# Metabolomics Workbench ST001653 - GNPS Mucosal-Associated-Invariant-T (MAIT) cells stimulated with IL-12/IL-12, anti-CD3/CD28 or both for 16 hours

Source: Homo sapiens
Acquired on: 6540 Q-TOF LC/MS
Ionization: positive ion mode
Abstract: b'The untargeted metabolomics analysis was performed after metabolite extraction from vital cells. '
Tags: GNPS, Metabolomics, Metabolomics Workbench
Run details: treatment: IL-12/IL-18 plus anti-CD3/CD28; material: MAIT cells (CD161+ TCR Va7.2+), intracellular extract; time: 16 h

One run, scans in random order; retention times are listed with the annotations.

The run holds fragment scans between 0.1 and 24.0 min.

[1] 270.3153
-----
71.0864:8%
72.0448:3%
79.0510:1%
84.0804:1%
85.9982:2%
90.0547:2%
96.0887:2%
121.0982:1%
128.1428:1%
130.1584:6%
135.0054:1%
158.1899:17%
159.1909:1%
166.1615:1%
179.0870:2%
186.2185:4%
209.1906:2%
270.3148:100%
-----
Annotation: Ion formula C18H40N+; adduct and structure open. Likely class: Organonitrogen compounds. Estimated probability 1.00. Retention time: 17.57 min.
Assigned peaks: m/z 270.3148 C18H40N+ (precursor); m/z 158.1899 C10H24N+; m/z 130.1584 C8H20N+; m/z 128.1428 C8H18N+; m/z 71.0864 C5H11+

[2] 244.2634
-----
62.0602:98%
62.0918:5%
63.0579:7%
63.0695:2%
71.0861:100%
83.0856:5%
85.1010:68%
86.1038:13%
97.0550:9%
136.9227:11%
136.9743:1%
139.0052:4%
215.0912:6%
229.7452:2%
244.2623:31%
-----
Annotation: Ion C15H34NO+, likely [M+H]+ of C15H33NO; structure open. Estimated probability 0.98. Retention time: 16.92 min.
Assigned peaks: m/z 244.2623 C15H34NO+ (precursor); m/z 85.1010 C6H13+; m/z 83.0856 C6H11+; m/z 71.0861 C5H11+; m/z 62.0602 C2H8NO+
Possible structures for C15H33NO [M+H]+ (probability): 2-(tridecan-2-ylamino)ethanol, CCCCCCCCCCCC(C)NCCO 0.21; 1-(tridecan-2-ylamino)ethanol, CCCCCCCCCCCC(C)NC(C)O 0.07; other 0.72

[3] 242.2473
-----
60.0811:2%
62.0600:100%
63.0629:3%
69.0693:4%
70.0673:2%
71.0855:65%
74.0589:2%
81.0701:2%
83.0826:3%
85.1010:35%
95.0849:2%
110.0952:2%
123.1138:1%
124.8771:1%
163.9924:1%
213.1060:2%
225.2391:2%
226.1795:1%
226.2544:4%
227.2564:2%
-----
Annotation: Ion formula C15H32NO+; adduct and structure open. Estimated probability 0.98. Retention time: 17.16 min.
Assigned peaks: m/z 85.1010 C6H13+; m/z 71.0855 C5H11+; m/z 62.0600 C2H8NO+
Possible structures for C15H31NO [M+H]+ (probability): 2-(tridec-1-enylamino)ethanol, CCCCCCCCCCCC=CNCCO 0.13; other 0.87

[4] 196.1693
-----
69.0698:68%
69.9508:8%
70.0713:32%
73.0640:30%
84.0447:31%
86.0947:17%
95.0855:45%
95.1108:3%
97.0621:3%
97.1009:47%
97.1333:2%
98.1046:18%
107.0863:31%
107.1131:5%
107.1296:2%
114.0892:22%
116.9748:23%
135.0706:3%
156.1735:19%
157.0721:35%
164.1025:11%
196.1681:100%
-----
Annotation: Ion formula C12H22NO+; adduct and structure open. Estimated probability 0.97. Retention time: 16.48 min.
Assigned peaks: m/z 196.1681 C12H22NO+ (precursor); m/z 107.0863 C8H11+ (loss of C4H11NO); m/z 97.1009 C7H13+ (loss of C5H9NO); m/z 95.0855 C7H11+; m/z 84.0447 C4H6NO+; m/z 73.0640 C4H9O+; m/z 69.0698 C5H9+

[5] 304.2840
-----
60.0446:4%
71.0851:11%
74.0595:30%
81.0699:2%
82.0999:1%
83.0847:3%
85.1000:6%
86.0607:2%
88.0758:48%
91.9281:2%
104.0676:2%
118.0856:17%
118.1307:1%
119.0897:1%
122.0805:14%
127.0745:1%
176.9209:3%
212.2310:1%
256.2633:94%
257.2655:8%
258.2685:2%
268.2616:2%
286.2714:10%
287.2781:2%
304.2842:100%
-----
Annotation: Ion formula C17H38NO3+; adduct and structure open. Likely class: Organonitrogen compounds. Estimated probability 0.98. Retention time: 17.56 min.
Assigned peaks: m/z 304.2842 C17H38NO3+ (precursor); m/z 256.2633 C16H34NO+ (loss of CH4O2); m/z 122.0805 C4H12NO3+; m/z 118.0856 C5H12NO2+; m/z 88.0758 C4H10NO+; m/z 74.0595 C3H8NO+; m/z 71.0851 C5H11+

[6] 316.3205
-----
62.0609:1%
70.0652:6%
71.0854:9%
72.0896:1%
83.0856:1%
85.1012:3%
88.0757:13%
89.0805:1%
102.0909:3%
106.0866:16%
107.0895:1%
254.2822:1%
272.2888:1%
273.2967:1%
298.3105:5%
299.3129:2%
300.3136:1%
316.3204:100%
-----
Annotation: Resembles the [M+H]+ spectrum of 2,2'-(Tetradecylimino)diethanol (CCCCCCCCCCCCCCN(CCO)CCO, m/z 302.3054); the precursor differs by +CH2. Formula C19H41NO2, [M+H]+. Reads as one more CH2 (methylated form or homolog). The formula is firmer than the structure. Retention time: 18.33 min.
Assigned peaks: m/z 316.3204 C19H42NO2+ (precursor); m/z 298.3105 C19H40NO+ (loss of H2O); m/z 106.0866 C4H12NO2+; m/z 102.0909 C5H12NO+; m/z 88.0757 C4H10NO+; m/z 85.1012 C6H13+; m/z 83.0856 C6H11+; m/z 71.0854 C5H11+; m/z 70.0652 C4H8N+; m/z 62.0609 C2H8NO+

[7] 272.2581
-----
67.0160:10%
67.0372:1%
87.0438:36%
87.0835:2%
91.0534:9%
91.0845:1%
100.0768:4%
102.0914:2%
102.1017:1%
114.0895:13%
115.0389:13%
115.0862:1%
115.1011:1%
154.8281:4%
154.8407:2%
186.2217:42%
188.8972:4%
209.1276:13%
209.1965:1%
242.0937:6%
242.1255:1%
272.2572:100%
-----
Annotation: Ion formula C16H34NO2+; adduct and structure open. Estimated probability 0.98. Retention time: 15.26 min.
Assigned peaks: m/z 272.2572 C16H34NO2+ (precursor); m/z 186.2217 C12H28N+ (loss of C4H6O2); m/z 102.0914 C5H12NO+; m/z 91.0534 C7H7+; m/z 87.0438 C4H7O2+

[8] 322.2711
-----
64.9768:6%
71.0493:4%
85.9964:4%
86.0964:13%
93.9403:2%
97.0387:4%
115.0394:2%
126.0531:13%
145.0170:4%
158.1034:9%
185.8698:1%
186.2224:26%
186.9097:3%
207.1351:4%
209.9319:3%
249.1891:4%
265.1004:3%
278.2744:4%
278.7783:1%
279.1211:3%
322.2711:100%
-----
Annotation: Ion formula C18H37NNaO2+; adduct and structure open. This ion alone may not settle the call. Estimated probability 0.92. Retention time: 19.05 min.
Assigned peaks: m/z 322.2711 C18H37NNaO2+ (precursor); m/z 207.1351 C11H20NaO2+; m/z 186.2224 C12H28N+; m/z 126.0531 C4H9NNaO2+; m/z 86.0964 C5H12N+; m/z 71.0493 C4H7O+

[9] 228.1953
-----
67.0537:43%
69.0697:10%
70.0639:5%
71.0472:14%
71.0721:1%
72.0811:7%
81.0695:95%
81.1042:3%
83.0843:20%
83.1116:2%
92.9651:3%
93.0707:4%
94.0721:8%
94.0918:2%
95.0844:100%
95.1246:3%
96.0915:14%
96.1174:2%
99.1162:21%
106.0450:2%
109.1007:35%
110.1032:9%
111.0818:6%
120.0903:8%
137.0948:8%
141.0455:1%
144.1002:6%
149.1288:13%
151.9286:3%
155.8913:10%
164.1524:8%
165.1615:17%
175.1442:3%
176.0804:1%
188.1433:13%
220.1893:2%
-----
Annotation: Ion formula C13H26NO2+; adduct and structure open. Estimated probability 0.98. Retention time: 16.07 min.
Assigned peaks: m/z 109.1007 C8H13+; m/z 99.1162 C7H15+; m/z 95.0844 C7H11+; m/z 81.0695 C6H9+; m/z 72.0811 C4H10N+; m/z 69.0697 C5H9+; m/z 67.0537 C5H7+

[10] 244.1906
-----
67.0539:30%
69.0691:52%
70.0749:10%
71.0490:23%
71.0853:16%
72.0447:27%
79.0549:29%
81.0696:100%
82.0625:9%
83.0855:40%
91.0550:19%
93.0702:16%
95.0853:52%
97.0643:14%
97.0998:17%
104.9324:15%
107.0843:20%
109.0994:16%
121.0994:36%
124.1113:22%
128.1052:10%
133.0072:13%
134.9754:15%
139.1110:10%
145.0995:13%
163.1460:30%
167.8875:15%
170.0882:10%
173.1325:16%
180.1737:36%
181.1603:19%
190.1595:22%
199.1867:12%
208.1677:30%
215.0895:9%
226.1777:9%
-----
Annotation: Ion formula C13H26NO3+; adduct and structure open. Estimated probability 0.97. Retention time: 15.66 min.
Assigned peaks: m/z 190.1595 C13H20N+ (loss of 3 H2O); m/z 180.1737 C12H22N+ (loss of CH2O2 + H2O); m/z 173.1325 C13H17+ (loss of H9NO3); m/z 139.1110 C9H15O+; m/z 97.0643 C6H9O+; m/z 95.0853 C7H11+; m/z 93.0702 C7H9+; m/z 91.0550 C7H7+; m/z 83.0855 C6H11+; m/z 81.0696 C6H9+; m/z 79.0549 C6H7+; m/z 71.0853 C5H11+; m/z 71.0490 C4H7O+; m/z 69.0691 C5H9+; m/z 67.0539 C5H7+

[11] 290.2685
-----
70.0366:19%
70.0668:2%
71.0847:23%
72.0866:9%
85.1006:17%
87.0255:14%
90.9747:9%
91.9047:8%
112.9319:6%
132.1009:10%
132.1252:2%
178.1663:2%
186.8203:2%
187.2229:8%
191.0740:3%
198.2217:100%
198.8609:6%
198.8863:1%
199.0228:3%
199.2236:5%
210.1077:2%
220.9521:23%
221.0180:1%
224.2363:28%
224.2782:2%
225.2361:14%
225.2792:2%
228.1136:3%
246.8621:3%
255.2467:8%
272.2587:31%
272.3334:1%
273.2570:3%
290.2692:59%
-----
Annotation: Ion formula C16H36NO3+; adduct and structure open. Estimated probability 0.95. Retention time: 16.61 min.
Assigned peaks: m/z 290.2692 C16H36NO3+ (precursor); m/z 272.2587 C16H34NO2+ (loss of H2O); m/z 224.2363 C15H30N+ (loss of CH6O3); m/z 198.2217 C13H28N+ (loss of C3H8O3); m/z 132.1009 C6H14NO2+; m/z 85.1006 C6H13+; m/z 71.0847 C5H11+

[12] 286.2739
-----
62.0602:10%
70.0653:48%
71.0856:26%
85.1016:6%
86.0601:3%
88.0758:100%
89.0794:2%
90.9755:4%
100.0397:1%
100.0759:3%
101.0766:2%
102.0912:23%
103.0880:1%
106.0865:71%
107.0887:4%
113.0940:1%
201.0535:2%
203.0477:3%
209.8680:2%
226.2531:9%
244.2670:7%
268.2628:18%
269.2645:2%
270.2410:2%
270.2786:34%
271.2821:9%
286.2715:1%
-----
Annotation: Ion formula C17H36NO2+; adduct and structure open. Estimated probability 1.00. Retention time: 17.52 min.
Assigned peaks: m/z 286.2715 C17H36NO2+ (precursor); m/z 268.2628 C17H34NO+ (loss of H2O); m/z 226.2531 C15H32N+ (loss of C2H4O2); m/z 85.1016 C6H13+; m/z 71.0856 C5H11+

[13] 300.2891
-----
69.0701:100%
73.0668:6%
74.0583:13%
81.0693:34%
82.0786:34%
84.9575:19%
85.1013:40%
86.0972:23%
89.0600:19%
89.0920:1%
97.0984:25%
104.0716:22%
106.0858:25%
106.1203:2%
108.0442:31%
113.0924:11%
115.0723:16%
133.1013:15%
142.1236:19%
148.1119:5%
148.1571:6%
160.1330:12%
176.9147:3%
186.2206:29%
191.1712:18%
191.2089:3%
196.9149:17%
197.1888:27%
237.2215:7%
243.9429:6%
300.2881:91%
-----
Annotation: Ion formula C18H38NO2+; adduct and structure open. Estimated probability 1.00. Retention time: 15.80 min.
Assigned peaks: m/z 300.2881 C18H38NO2+ (precursor); m/z 237.2215 C16H29O+ (loss of C2H9NO); m/z 197.1888 C13H25O+; m/z 186.2206 C12H28N+; m/z 160.1330 C8H18NO2+; m/z 133.1013 C10H13+; m/z 106.0858 C4H12NO2+; m/z 86.0972 C5H12N+; m/z 85.1013 C6H13+; m/z 81.0693 C6H9+; m/z 69.0701 C5H9+

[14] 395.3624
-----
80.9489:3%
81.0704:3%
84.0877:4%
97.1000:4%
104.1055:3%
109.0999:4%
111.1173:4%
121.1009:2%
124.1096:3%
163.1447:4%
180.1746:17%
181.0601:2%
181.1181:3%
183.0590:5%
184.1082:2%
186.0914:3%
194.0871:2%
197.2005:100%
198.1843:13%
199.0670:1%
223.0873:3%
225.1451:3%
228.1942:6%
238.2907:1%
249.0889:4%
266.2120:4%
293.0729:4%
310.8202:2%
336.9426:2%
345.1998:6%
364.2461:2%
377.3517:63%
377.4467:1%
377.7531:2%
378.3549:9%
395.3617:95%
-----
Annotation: Ion formula probably C24H47N2O2+. Estimated probability 0.78. Retention time: 18.74 min.
Assigned peaks: m/z 395.3617 C24H47N2O2+ (precursor); m/z 377.3517 C24H45N2O+ (loss of H2O); m/z 228.1942 C13H26NO2+; m/z 198.1843 C12H24NO+; m/z 197.2005 C12H25N2+; m/z 180.1746 C12H22N+
